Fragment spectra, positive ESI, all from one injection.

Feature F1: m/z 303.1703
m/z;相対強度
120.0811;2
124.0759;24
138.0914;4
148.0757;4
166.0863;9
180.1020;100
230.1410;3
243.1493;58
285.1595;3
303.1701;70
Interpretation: The ion is C17H23N2O3+. Likely class: Tetrapyrroles and derivatives. Estimated probability 0.97. Observed at 3.9 min.
Annotated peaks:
  124.0759 = C7H10NO+
  166.0863 = C9H12NO2+
  180.1020 = C10H14NO2+
  243.1493 = C15H19N2O+
  303.1701 = precursor

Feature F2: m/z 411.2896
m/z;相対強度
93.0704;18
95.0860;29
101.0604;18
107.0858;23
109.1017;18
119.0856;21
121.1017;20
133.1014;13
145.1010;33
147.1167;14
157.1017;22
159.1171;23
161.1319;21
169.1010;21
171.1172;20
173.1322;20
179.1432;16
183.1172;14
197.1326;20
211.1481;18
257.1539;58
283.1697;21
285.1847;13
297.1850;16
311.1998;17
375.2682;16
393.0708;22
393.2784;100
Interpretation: Not annotated. Observed at 4.1 min.

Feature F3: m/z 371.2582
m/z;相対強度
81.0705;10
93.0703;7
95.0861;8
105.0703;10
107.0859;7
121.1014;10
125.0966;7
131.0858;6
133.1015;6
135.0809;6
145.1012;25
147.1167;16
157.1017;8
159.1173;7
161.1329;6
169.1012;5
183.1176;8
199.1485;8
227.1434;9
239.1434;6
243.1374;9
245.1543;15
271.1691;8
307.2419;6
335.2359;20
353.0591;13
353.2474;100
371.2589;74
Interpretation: The ion is C24H35O3+. Likely class: Steroids and steroid derivatives. Estimated probability 1.00. Observed at 4.1 min.
Annotated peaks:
  81.0705 = C6H9+
  93.0703 = C7H9+
  95.0861 = C7H11+
  105.0703 = C8H9+
  107.0859 = C8H11+
  121.1014 = C9H13+
  125.0966 = C8H13O+
  131.0858 = C10H11+
  133.1015 = C10H13+
  135.0809 = C9H11O+
  145.1012 = C11H13+
  147.1167 = C11H15+
  157.1017 = C12H13+
  159.1173 = C12H15+
  161.1329 = C12H17+
  169.1012 = C13H13+
  183.1176 = C14H15+
  199.1485 = C15H19+
  227.1434 = C16H19O+
  239.1434 = C17H19O+
  243.1374 = C16H19O2+
  245.1543 = C16H21O2+
  271.1691 = C18H23O2+
  307.2419 = C23H31+
  353.2474 = C24H33O2+
  371.2589 = precursor

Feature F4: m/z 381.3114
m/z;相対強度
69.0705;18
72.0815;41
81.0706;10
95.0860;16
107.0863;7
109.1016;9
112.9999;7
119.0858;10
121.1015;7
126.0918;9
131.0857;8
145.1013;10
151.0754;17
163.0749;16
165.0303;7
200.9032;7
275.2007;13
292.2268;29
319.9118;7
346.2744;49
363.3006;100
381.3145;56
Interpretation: No annotation. Observed at 4.2 min.

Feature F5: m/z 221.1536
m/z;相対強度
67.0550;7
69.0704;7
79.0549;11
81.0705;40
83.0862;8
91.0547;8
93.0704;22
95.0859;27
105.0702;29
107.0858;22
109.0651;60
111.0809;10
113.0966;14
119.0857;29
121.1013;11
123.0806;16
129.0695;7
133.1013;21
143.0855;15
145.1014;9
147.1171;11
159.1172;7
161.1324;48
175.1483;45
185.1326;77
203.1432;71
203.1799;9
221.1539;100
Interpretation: The ion is C14H21O2+. Estimated probability 0.99. Observed at 4.2 min.
Annotated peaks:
  67.0550 = C5H7+
  69.0704 = C5H9+
  79.0549 = C6H7+
  81.0705 = C6H9+
  83.0862 = C6H11+
  91.0547 = C7H7+
  93.0704 = C7H9+
  95.0859 = C7H11+
  105.0702 = C8H9+
  107.0858 = C8H11+
  109.0651 = C7H9O+
  111.0809 = C7H11O+
  113.0966 = C7H13O+
  119.0857 = C9H11+
  121.1013 = C9H13+
  123.0806 = C8H11O+
  133.1013 = C10H13+
  143.0855 = C11H11+
  145.1014 = C11H13+
  147.1171 = C11H15+
  159.1172 = C12H15+
  161.1324 = C12H17+
  175.1483 = C13H19+
  185.1326 = C14H17+
  203.1432 = C14H19O+
  221.1539 = precursor

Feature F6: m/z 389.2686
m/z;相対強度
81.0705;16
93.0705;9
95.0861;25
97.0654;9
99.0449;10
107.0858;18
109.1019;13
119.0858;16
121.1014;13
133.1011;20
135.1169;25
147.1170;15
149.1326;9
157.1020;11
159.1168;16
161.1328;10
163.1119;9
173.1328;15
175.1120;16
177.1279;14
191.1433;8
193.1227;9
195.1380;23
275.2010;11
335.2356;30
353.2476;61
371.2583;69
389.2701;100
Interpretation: The ion is C24H37O4+. Likely class: Steroids and steroid derivatives. Estimated probability 1.00. Observed at 4.2 min.
Annotated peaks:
  81.0705 = C6H9+
  93.0705 = C7H9+
  95.0861 = C7H11+
  97.0654 = C6H9O+
  99.0449 = C5H7O2+
  107.0858 = C8H11+
  109.1019 = C8H13+
  119.0858 = C9H11+
  121.1014 = C9H13+
  133.1011 = C10H13+
  135.1169 = C10H15+
  147.1170 = C11H15+
  149.1326 = C11H17+
  157.1020 = C12H13+
  159.1168 = C12H15+
  161.1328 = C12H17+
  163.1119 = C11H15O+
  173.1328 = C13H17+
  175.1120 = C12H15O+
  177.1279 = C12H17O+
  191.1433 = C13H19O+
  193.1227 = C12H17O2+
  195.1380 = C12H19O2+
  275.2010 = C18H27O2+
  353.2476 = C24H33O2+
  371.2583 = C24H35O3+
  389.2701 = precursor

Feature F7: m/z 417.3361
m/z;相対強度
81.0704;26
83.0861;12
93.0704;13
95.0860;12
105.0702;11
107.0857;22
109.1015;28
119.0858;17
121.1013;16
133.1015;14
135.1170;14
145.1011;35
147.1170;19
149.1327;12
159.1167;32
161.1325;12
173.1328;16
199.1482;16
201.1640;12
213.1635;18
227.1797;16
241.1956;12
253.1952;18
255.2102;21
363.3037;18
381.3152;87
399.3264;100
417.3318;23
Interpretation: The ion is C27H45O3+. Likely class: Steroids and steroid derivatives. Estimated probability 1.00. Observed at 4.3 min.
Annotated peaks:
  81.0704 = C6H9+
  83.0861 = C6H11+
  93.0704 = C7H9+
  95.0860 = C7H11+
  105.0702 = C8H9+
  107.0857 = C8H11+
  109.1015 = C8H13+
  119.0858 = C9H11+
  121.1013 = C9H13+
  133.1015 = C10H13+
  135.1170 = C10H15+
  145.1011 = C11H13+
  147.1170 = C11H15+
  149.1327 = C11H17+
  159.1167 = C12H15+
  161.1325 = C12H17+
  173.1328 = C13H17+
  199.1482 = C15H19+
  201.1640 = C15H21+
  213.1635 = C16H21+
  227.1797 = C17H23+
  241.1956 = C18H25+
  255.2102 = C19H27+
  381.3152 = C27H41O+
  399.3264 = C27H43O2+

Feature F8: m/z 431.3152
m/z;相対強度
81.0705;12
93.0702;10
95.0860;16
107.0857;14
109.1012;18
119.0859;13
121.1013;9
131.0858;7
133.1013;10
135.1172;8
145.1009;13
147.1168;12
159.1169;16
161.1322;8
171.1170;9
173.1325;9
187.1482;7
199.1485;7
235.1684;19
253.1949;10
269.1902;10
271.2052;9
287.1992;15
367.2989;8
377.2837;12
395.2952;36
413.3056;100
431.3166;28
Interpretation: The ion is C27H43O4+. Likely class: Steroids and steroid derivatives. Estimated probability 1.00. Observed at 4.5 min.
Annotated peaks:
  81.0705 = C6H9+
  93.0702 = C7H9+
  95.0860 = C7H11+
  107.0857 = C8H11+
  109.1012 = C8H13+
  119.0859 = C9H11+
  121.1013 = C9H13+
  131.0858 = C10H11+
  133.1013 = C10H13+
  135.1172 = C10H15+
  145.1009 = C11H13+
  147.1168 = C11H15+
  159.1169 = C12H15+
  161.1322 = C12H17+
  171.1170 = C13H15+
  173.1325 = C13H17+
  187.1482 = C14H19+
  199.1485 = C15H19+
  253.1949 = C19H25+
  269.1902 = C19H25O+
  271.2052 = C19H27O+
  367.2989 = C26H39O+
  377.2837 = C27H37O+
  395.2952 = C27H39O2+
  413.3056 = C27H41O3+
  431.3166 = precursor

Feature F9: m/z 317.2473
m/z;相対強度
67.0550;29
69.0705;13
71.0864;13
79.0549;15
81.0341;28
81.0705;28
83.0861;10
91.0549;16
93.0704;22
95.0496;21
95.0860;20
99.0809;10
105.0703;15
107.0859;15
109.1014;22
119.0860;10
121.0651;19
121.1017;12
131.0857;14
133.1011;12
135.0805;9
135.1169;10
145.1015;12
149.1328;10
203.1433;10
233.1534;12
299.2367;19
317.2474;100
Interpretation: The ion is C21H33O2+. Estimated probability 0.96. Observed at 4.5 min.
Annotated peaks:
  67.0550 = C5H7+
  69.0705 = C5H9+
  71.0864 = C5H11+
  79.0549 = C6H7+
  81.0341 = C5H5O+
  81.0705 = C6H9+
  83.0861 = C6H11+
  91.0549 = C7H7+
  93.0704 = C7H9+
  95.0496 = C6H7O+
  95.0860 = C7H11+
  99.0809 = C6H11O+
  105.0703 = C8H9+
  107.0859 = C8H11+
  109.1014 = C8H13+
  119.0860 = C9H11+
  121.0651 = C8H9O+
  121.1017 = C9H13+
  131.0857 = C10H11+
  133.1011 = C10H13+
  135.0805 = C9H11O+
  135.1169 = C10H15+
  145.1015 = C11H13+
  149.1328 = C11H17+
  203.1433 = C14H19O+
  233.1534 = C15H21O2+
  299.2367 = C21H31O+
  317.2474 = precursor

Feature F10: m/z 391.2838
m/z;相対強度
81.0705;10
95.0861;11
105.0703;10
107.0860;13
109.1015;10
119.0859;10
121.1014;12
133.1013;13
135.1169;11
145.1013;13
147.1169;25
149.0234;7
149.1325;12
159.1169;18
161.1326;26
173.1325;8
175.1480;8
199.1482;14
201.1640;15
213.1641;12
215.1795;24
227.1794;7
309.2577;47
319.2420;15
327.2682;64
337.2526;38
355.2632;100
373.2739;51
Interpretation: [M+H]+, C24H38O4, C1(O)CCC2(C)C(CCC3C2CC(=O)C2(C)C(C(C)CCC(=O)O)CCC32)C1, 12-Ketolithocholic acid [level 2]. Class: Lipids and lipid-like molecules > Steroids and steroid derivatives. Observed at 4.5 min.
Annotated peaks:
  95.0861 = C7H11+
  105.0703 = C8H9+
  107.0860 = C8H11+
  109.1015 = C8H13+
  119.0859 = C9H11+
  121.1014 = C9H13+
  133.1013 = C10H13+
  135.1169 = C10H15+
  145.1013 = C11H13+
  147.1169 = C11H15+
  149.1325 = C11H17+
  159.1169 = C12H15+
  161.1326 = C12H17+
  173.1325 = C13H17+
  175.1480 = C13H19+
  199.1482 = C15H19+
  201.1640 = C15H21+
  213.1641 = C16H21+
  215.1795 = C16H23+
  227.1794 = C17H23+
  309.2577 = C23H33+
  319.2420 = C24H31+
  327.2682 = C23H35O+
  337.2526 = C24H33O+
  355.2632 = C24H35O2+
  373.2739 = C24H37O3+

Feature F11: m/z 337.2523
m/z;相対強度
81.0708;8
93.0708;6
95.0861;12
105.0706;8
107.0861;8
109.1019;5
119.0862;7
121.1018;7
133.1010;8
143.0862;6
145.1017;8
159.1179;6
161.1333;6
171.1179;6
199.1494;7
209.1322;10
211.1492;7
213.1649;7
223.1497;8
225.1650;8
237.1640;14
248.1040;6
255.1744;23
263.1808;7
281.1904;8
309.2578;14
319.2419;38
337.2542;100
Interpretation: The ion is C24H33O+. Estimated probability 0.90. Observed at 4.5 min.
Annotated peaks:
  81.0708 = C6H9+
  93.0708 = C7H9+
  95.0861 = C7H11+
  105.0706 = C8H9+
  107.0861 = C8H11+
  109.1019 = C8H13+
  119.0862 = C9H11+
  121.1018 = C9H13+
  133.1010 = C10H13+
  143.0862 = C11H11+
  145.1017 = C11H13+
  159.1179 = C12H15+
  161.1333 = C12H17+
  171.1179 = C13H15+
  199.1494 = C15H19+
  209.1322 = C16H17+
  211.1492 = C16H19+
  213.1649 = C16H21+
  225.1650 = C17H21+
  237.1640 = C18H21+
  255.1744 = C18H23O+
  263.1808 = C20H23+
  281.1904 = C20H25O+
  309.2578 = C23H33+
  319.2419 = C24H31+
  337.2542 = precursor

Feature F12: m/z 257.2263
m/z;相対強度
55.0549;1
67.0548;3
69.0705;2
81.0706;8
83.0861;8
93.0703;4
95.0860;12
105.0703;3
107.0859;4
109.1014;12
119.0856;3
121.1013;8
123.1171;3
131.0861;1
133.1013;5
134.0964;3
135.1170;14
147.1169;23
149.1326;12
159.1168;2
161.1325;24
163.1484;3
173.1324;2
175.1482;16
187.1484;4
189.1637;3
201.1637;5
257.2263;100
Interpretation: The ion is C19H29+. Estimated probability 1.00. Observed at 4.5 min.
Annotated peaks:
  55.0549 = C4H7+
  67.0548 = C5H7+
  69.0705 = C5H9+
  81.0706 = C6H9+
  83.0861 = C6H11+
  93.0703 = C7H9+
  95.0860 = C7H11+
  105.0703 = C8H9+
  107.0859 = C8H11+
  109.1014 = C8H13+
  119.0856 = C9H11+
  121.1013 = C9H13+
  123.1171 = C9H15+
  131.0861 = C10H11+
  133.1013 = C10H13+
  135.1170 = C10H15+
  147.1169 = C11H15+
  149.1326 = C11H17+
  159.1168 = C12H15+
  161.1325 = C12H17+
  163.1484 = C12H19+
  173.1324 = C13H17+
  175.1482 = C13H19+
  187.1484 = C14H19+
  189.1637 = C14H21+
  201.1637 = C15H21+
  257.2263 = precursor
Candidates, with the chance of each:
  Androstane-3,17-diol, CC12CCC3C(CCC4CC(O)CCC43C)C1CCC2O as [M+H-2H2O]+: 0.12
  CC12CCCC1C1CC=C3CC(O)CCC3(C)C1CC2 as [M+H-H2O]+: 0.09
  CC12CCCC=C1CCC1C2CCC2(C)C(O)CCC12 as [M+H-H2O]+: 0.09
  something else: 0.70

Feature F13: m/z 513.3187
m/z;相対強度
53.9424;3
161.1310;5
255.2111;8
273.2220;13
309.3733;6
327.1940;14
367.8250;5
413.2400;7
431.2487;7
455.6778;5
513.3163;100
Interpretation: No annotation. Observed at 4.5 min.

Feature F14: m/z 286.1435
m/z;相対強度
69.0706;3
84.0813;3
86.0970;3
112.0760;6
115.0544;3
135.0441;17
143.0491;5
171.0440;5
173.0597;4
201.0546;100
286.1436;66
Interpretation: Piperine, C17H19NO3, [M+H]+, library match (level 2). SMILES C1CCCN(C(=O)C=CC=Cc2ccc3c(c2)OCO3)C1. Belongs to Alkaloids and derivatives. Observed at 4.6 min.
Annotated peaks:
  69.0706 = C5H9+
  84.0813 = C5H10N+ tetrahydropyridinium (piperidine type)
  86.0970 = C5H12N+ from *N1CCCCC1
  112.0760 = C6H10NO+ from *C(=O)N1CCCCC1
  115.0544 = C9H7+
  135.0441 = C8H7O2+
  143.0491 = C10H7O+
  171.0440 = C11H7O2+
  173.0597 = C11H9O2+ from *C=CC=Cc1ccc2c(c1)OCO2
  201.0546 = C12H9O3+ from *C(=O)C=CC=Cc1ccc2c(c1)OCO2
  286.1436 = precursor

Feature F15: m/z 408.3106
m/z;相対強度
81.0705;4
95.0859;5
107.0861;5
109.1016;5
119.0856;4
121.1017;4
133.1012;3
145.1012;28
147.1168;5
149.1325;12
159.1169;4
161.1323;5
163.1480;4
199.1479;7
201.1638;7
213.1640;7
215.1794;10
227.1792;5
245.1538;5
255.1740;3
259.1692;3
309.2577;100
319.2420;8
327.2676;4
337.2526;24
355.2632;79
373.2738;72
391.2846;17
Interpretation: Level 3: C24H38O4 | [M+NH4]+ | 12-Ketolithocholic acid or isomer | CC(CCC(=O)O)C1CCC2C3CCC4CC(O)CCC4(C)C3CC(=O)C12C. Observed at 4.6 min.
Annotated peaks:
  81.0705 = C6H9+
  95.0859 = C7H11+
  107.0861 = C8H11+
  109.1016 = C8H13+
  119.0856 = C9H11+
  121.1017 = C9H13+
  133.1012 = C10H13+
  145.1012 = C11H13+
  147.1168 = C11H15+
  149.1325 = C11H17+
  159.1169 = C12H15+
  161.1323 = C12H17+
  163.1480 = C12H19+
  199.1479 = C15H19+
  201.1638 = C15H21+
  213.1640 = C16H21+
  215.1794 = C16H23+
  309.2577 = C23H33+
  337.2526 = C24H33O+
  355.2632 = C24H35O2+
  373.2738 = C24H37O3+
  391.2846 = C24H39O4+

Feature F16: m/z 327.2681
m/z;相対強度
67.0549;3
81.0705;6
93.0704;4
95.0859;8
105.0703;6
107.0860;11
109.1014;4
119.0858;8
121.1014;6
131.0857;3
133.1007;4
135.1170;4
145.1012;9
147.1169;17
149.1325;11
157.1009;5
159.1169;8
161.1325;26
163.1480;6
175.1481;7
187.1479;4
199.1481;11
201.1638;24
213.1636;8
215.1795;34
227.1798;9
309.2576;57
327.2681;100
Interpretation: The ion is C23H35O+. Estimated probability 1.00. Observed at 4.6 min.
Annotated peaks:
  67.0549 = C5H7+
  81.0705 = C6H9+
  93.0704 = C7H9+
  95.0859 = C7H11+
  105.0703 = C8H9+
  107.0860 = C8H11+
  109.1014 = C8H13+
  119.0858 = C9H11+
  121.1014 = C9H13+
  131.0857 = C10H11+
  133.1007 = C10H13+
  135.1170 = C10H15+
  145.1012 = C11H13+
  147.1169 = C11H15+
  149.1325 = C11H17+
  157.1009 = C12H13+
  159.1169 = C12H15+
  161.1325 = C12H17+
  163.1480 = C12H19+
  175.1481 = C13H19+
  187.1479 = C14H19+
  199.1481 = C15H19+
  201.1638 = C15H21+
  213.1636 = C16H21+
  215.1795 = C16H23+
  227.1798 = C17H23+
  309.2576 = C23H33+
  327.2681 = precursor

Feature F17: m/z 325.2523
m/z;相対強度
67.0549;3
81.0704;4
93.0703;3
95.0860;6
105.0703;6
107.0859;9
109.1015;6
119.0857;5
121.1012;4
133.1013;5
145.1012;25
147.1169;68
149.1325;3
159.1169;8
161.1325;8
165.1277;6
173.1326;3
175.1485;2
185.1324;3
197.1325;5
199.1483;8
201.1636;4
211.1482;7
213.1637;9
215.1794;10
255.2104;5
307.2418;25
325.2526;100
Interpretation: The ion is C23H33O+. Estimated probability 0.99. Observed at 4.7 min.
Annotated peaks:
  81.0704 = C6H9+
  93.0703 = C7H9+
  95.0860 = C7H11+
  105.0703 = C8H9+
  107.0859 = C8H11+
  109.1015 = C8H13+
  119.0857 = C9H11+
  121.1012 = C9H13+
  133.1013 = C10H13+
  145.1012 = C11H13+
  147.1169 = C11H15+
  149.1325 = C11H17+
  159.1169 = C12H15+
  161.1325 = C12H17+
  165.1277 = C11H17O+
  173.1326 = C13H17+
  197.1325 = C15H17+
  199.1483 = C15H19+
  201.1636 = C15H21+
  211.1482 = C16H19+
  213.1637 = C16H21+
  215.1794 = C16H23+
  255.2104 = C19H27+
  307.2418 = C23H31+
  325.2526 = precursor

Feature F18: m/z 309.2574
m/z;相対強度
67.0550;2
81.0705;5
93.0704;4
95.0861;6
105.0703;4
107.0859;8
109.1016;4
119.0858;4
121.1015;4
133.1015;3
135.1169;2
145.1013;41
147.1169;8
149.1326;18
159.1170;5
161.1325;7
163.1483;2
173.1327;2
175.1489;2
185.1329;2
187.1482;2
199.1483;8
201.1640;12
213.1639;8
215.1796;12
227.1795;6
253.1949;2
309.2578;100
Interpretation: The ion is C23H33+. Possibly formed in the source. Estimated probability 0.97. Observed at 4.7 min.
Annotated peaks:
  67.0550 = C5H7+
  81.0705 = C6H9+
  93.0704 = C7H9+
  95.0861 = C7H11+
  105.0703 = C8H9+
  107.0859 = C8H11+
  109.1016 = C8H13+
  119.0858 = C9H11+
  121.1015 = C9H13+
  133.1015 = C10H13+
  135.1169 = C10H15+
  145.1013 = C11H13+
  147.1169 = C11H15+
  149.1326 = C11H17+
  159.1170 = C12H15+
  161.1325 = C12H17+
  163.1483 = C12H19+
  173.1327 = C13H17+
  175.1489 = C13H19+
  185.1329 = C14H17+
  187.1482 = C14H19+
  199.1483 = C15H19+
  201.1640 = C15H21+
  213.1639 = C16H21+
  215.1796 = C16H23+
  227.1795 = C17H23+
  253.1949 = C19H25+
  309.2578 = precursor

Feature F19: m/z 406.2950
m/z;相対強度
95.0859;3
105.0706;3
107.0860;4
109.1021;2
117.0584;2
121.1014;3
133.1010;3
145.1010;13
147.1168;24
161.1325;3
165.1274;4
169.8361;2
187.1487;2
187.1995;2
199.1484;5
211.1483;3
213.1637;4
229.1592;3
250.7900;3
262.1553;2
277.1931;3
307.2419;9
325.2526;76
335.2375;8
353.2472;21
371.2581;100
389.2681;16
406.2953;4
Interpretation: The ion is C24H40NO4+. Likely class: Steroids and steroid derivatives. Estimated probability 1.00. Observed at 4.7 min.
Annotated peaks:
  145.1010 = C11H13+
  147.1168 = C11H15+
  165.1274 = C11H17O+
  199.1484 = C15H19+
  213.1637 = C16H21+
  307.2419 = C23H31+
  325.2526 = C23H33O+
  335.2375 = C24H31O+
  353.2472 = C24H33O2+
  371.2581 = C24H35O3+
  389.2681 = C24H37O4+
  406.2953 = precursor

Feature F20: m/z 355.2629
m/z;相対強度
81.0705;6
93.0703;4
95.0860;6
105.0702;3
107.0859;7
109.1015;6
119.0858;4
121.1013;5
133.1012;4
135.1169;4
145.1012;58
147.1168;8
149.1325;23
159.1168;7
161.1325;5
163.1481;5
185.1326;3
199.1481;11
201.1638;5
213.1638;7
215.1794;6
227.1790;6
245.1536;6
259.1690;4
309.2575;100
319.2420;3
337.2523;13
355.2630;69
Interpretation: The ion is C24H35O2+. Likely class: Steroids and steroid derivatives. Estimated probability 1.00. Observed at 4.7 min.
Annotated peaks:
  81.0705 = C6H9+
  93.0703 = C7H9+
  95.0860 = C7H11+
  107.0859 = C8H11+
  109.1015 = C8H13+
  119.0858 = C9H11+
  121.1013 = C9H13+
  133.1012 = C10H13+
  135.1169 = C10H15+
  145.1012 = C11H13+
  147.1168 = C11H15+
  149.1325 = C11H17+
  159.1168 = C12H15+
  161.1325 = C12H17+
  163.1481 = C12H19+
  199.1481 = C15H19+
  201.1638 = C15H21+
  213.1638 = C16H21+
  215.1794 = C16H23+
  227.1790 = C17H23+
  245.1536 = C16H21O2+
  259.1690 = C17H23O2+
  309.2575 = C23H33+
  337.2523 = C24H33O+
  355.2630 = precursor

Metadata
Organism: Homo sapiens
MS platform: Q Exactive
Sample: time: visit T3; method: C18 reverse phase, ESI positive, Q Exactive; extract: methanol-water (1:1); treatment: anti-inflammatory diet; material: feces; clinical group: rheumatoid arthritis
Dataset: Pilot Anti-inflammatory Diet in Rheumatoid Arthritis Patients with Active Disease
